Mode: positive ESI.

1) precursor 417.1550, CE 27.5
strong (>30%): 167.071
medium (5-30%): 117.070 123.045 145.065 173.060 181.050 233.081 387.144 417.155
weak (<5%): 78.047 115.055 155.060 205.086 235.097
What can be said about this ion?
The ion is C22H25O8+. Likely class: Furanoid lignans.
Ranked candidates for C22H26O9 [M+H-H2O]+: Ciwujiatone, COc1cc(C(=O)C2COC(c3cc(OC)c(O)c(OC)c3)C2CO)cc(OC)c1O 34%; not listed 66%

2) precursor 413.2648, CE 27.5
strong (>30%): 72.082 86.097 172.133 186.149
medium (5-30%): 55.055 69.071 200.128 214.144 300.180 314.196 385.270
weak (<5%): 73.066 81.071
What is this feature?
Likely formula C21H36N2O6 ([M+H]+, ion C21H37N2O6+). Likely class: Peptidomimetics.
Ranked candidates for C21H36N2O6 [M+H]+: CCC(C)C1NC(=O)C(C(C)C)OC(=O)C(C(C)C)NC(=O)C(C(C)C)OC1=O (in silico) 12%; CC(C)CC1NC(=O)C(C(C)C)OC(=O)C(C(C)C)NC(=O)C(C(C)C)OC1=O (in silico) 3%; not listed 85%

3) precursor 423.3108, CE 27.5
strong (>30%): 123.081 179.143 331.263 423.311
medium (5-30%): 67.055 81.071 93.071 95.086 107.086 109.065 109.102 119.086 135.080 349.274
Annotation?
Fragment formulas: 331.263 C22H35O2+, 179.143 C12H19O+. Likely formula C25H42O5 ([M+H]+, ion C25H43O5+).
Ranked candidates for C25H42O5 [M+H]+: CCCCCc1oc(C=CCCCCCCCCC(=O)OCC(O)CO)c(C)c1C (in silico) 16%; not listed 84%

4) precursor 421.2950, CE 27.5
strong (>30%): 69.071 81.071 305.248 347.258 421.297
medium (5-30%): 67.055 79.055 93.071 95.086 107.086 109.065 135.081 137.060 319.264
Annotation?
The ion is C25H41O5+.

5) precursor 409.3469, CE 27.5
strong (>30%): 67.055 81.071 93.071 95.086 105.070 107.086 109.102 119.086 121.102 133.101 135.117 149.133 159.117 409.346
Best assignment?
Fragments: 119.086 C9H11+, 107.086 C8H11+, 105.070 C8H9+, 95.086 C7H11+, 93.071 C7H9+, 81.071 C6H9+. The ion is C29H45O+.

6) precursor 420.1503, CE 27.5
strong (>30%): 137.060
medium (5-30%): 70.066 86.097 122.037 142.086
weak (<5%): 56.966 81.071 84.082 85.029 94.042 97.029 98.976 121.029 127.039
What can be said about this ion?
Likely formula C17H22O11 ([M+NH4]+, ion C17H26NO11+).
Ranked candidates for C17H22O11 [M+NH4]+: COc1cc(CO)ccc1OC1OC(COC(=O)CC(=O)O)C(O)C(O)C1O (in silico) 14%; not listed 86%

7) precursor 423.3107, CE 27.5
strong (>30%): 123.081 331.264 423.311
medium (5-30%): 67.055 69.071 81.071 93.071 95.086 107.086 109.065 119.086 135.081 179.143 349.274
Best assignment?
Main product ions: 331.264 C22H35O2+, 179.143 C12H19O+, 123.081 C8H11O+. Likely formula C25H42O5 ([M+H]+, ion C25H43O5+).
Ranked candidates for C25H42O5 [M+H]+: CCCCCc1oc(C=CCCCCCCCCC(=O)OCC(O)CO)c(C)c1C (in silico) 16%; not listed 84%

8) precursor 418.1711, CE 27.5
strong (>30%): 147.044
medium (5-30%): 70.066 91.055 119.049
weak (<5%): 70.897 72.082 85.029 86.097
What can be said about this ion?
Main product ions: 147.044 C9H7O2+, 119.049 C8H7O+, 91.055 C7H7+. The ion is C18H28NO10+. Likely class: Glycerolipids.

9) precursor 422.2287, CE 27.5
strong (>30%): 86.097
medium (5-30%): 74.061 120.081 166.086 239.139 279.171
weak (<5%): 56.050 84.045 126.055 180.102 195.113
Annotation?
Likely formula C21H31N3O6 ([M+H]+, ion C21H32N3O6+).
Ranked candidates for C21H31N3O6 [M+H]+: CC(=O)NC(C(=O)NC(CC(C)C)C(=O)NC(Cc1ccccc1)C(=O)O)C(C)O (in silico) 21%; not listed 79%

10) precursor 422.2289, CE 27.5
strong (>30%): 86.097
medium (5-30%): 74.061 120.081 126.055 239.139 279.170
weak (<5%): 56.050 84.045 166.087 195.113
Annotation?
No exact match. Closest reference: 2-[(2R)-2-[(2R)-2-formamido-4-(methylsulfanyl)butanamido]-4-methylpentanamido]-3-phenylpropanoic acid, CSCCC(NC=O)C(=O)NC(CC(C)C)C(=O)NC(Cc1ccccc1)C(=O)O ([M+H]+ 438.2057), shifted by -15.9772 (+O -S). That gives C21H31N3O6 ([M+H]+). Treat the relationship as a lead only. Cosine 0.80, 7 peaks.

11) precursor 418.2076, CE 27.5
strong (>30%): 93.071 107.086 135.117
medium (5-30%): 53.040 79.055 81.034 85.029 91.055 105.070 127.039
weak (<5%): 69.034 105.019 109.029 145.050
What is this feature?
Likely formula C19H28O9 ([M+NH4]+, ion C19H32NO9+). Likely class: Prenol lipids.

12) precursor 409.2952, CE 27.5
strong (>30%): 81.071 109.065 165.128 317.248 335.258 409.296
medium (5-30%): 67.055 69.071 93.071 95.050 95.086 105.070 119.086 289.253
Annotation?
Likely formula C24H40O5 ([M+H]+, ion C24H41O5+). Likely class: Fatty Acyls.

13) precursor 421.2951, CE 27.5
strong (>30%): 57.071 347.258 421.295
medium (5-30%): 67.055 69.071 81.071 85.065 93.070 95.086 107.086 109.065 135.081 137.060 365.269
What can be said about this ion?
The ion is C25H41O5+.

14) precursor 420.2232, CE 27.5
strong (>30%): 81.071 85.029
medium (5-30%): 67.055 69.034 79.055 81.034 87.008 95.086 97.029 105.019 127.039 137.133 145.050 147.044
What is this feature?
Likely formula C19H30O9 ([M+NH4]+, ion C19H34NO9+).
Ranked candidates for C19H30O9 [M+NH4]+: CC(C)=CCCC(C)=CCOC1OC(COC(=O)CC(=O)O)C(O)C(O)C1O 20%; C=CC(C)(CCC=C(C)C)OC1OC(COC(=O)CC(=O)O)C(O)C(O)C1O 16%; not listed 64%

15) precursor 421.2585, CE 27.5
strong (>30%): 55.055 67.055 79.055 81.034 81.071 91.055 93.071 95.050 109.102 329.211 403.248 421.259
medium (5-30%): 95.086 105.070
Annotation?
Assigned ions: 329.211 C21H29O3+, 95.050 C6H7O+, 91.055 C7H7+, 67.055 C5H7+. The ion is C24H37O6+.

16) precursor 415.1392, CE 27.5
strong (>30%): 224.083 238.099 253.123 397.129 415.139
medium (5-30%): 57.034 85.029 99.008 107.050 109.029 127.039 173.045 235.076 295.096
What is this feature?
Best ion formula, uncertain: C22H23O8+.

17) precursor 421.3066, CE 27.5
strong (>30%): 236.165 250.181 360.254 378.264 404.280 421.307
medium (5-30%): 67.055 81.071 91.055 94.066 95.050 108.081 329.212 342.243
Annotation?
Best ion formula, uncertain: C24H41N2O4+.

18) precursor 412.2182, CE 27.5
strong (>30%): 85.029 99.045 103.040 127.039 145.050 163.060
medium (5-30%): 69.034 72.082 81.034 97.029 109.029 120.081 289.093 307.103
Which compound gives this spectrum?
Peaks explained: 145.050 C6H9O4+, 127.039 C6H7O3+, 103.040 C4H7O3+, 85.029 C4H5O2+. Likely formula C17H30O10 ([M+NH4]+, ion C17H34NO10+). Likely class: Saccharolipids.
Ranked candidates for C17H30O10 [M+NH4]+: CCCC(C)OC1OC(COC(=O)CC(C)(O)CC(=O)O)C(O)C(O)C1O 24%; CC(C)CCOC1OC(COC(=O)CC(C)(O)CC(=O)O)C(O)C(O)C1O (in silico) 3%; not listed 73%

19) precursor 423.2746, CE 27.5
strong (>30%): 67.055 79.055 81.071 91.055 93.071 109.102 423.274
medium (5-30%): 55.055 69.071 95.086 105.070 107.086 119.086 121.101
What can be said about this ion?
Peaks explained: 81.071 C6H9+, 67.055 C5H7+. The ion is C24H39O6+.

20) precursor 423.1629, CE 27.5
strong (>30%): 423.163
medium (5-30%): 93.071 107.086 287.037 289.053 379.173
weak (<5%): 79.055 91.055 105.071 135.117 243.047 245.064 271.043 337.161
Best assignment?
Likely formula C19H28O9 ([M+Na]+, ion C19H28NaO9+).

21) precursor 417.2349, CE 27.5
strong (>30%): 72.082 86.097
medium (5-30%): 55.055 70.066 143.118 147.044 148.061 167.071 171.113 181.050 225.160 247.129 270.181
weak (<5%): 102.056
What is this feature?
Likely formula C18H32N4O7 ([M+H]+, ion C18H33N4O7+). Likely class: Polypeptides.
Ranked candidates for C18H32N4O7 [M+H]+: CC(C)CC(NC(=O)CN)C(=O)NC(C(=O)NC(CCC(=O)O)C(=O)O)C(C)C (in silico) 10%; CCC(C)C(NC(=O)CN)C(=O)NC(C(=O)NC(CCC(=O)O)C(=O)O)C(C)C (in silico) 3%; not listed 87%

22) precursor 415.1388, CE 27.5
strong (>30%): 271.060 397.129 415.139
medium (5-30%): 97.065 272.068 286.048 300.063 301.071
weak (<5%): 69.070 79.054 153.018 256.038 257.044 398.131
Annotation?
Best ion formula, uncertain: C22H23O8+.

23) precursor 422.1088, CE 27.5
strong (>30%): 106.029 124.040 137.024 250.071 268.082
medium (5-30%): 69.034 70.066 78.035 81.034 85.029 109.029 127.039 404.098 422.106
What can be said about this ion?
Likely formula C19H19NO10 ([M+H]+, ion C19H20NO10+).

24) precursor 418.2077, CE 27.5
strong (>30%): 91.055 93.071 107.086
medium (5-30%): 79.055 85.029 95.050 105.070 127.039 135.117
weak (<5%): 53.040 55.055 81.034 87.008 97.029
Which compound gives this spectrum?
Peaks explained: 135.117 C10H15+, 107.086 C8H11+, 93.071 C7H9+, 91.055 C7H7+, 85.029 C4H5O2+, 79.055 C6H7+. Likely formula C19H28O9 ([M+NH4]+, ion C19H32NO9+). Likely class: Prenol lipids.

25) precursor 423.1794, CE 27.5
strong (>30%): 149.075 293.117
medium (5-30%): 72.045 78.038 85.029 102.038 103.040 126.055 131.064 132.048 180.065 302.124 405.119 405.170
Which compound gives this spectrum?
Likely formula C17H30N2O8S ([M+H]+, ion C17H31N2O8S+).
Ranked candidates for C17H30N2O8S [M+H]+: CC(C)(CO)C(O)C(=O)NCCC(=O)NCCSC(=O)CC(O)CCC(=O)O 11%; CC(O)(CC(=O)O)CC(=O)SCCNC(=O)CCNC(=O)C(O)C(C)(C)CO (in silico) 5%; not listed 84%

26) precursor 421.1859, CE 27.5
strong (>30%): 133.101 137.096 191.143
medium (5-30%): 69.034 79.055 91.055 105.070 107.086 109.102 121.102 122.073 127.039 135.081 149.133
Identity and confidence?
The ion is C22H29O8+.

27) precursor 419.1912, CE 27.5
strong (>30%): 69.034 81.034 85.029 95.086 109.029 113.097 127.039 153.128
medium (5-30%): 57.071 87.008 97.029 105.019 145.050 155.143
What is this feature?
Main product ions: 153.128 C10H17O+, 113.097 C7H13O+, 95.086 C7H11+, 85.029 C4H5O2+. The ion is C19H31O10+.

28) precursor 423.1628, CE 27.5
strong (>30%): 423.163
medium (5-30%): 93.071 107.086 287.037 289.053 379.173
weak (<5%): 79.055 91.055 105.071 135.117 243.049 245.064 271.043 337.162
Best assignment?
Fragment formulas: 379.173 C18H28NaO7+, 289.053 C9H14NaO9+. Likely formula C19H28O9 ([M+Na]+, ion C19H28NaO9+).

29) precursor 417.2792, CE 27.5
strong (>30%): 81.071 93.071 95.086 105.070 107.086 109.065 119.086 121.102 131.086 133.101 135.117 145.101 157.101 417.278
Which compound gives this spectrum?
Fragments: 109.065 C7H9O+, 105.070 C8H9+. Best ion formula, uncertain: C29H37O2+.

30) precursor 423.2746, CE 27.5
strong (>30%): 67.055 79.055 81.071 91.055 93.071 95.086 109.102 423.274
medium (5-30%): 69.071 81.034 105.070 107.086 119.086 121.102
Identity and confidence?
Assigned ions: 109.102 C8H13+, 93.071 C7H9+, 81.071 C6H9+, 67.055 C5H7+. The ion is C24H39O6+.

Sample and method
Species named by the depositors: Juncus setchuensis
Acquired on: Q Exactive
Dataset: Reference metabolome of Juncus setchuensis, several tissues, redundant spectra removed
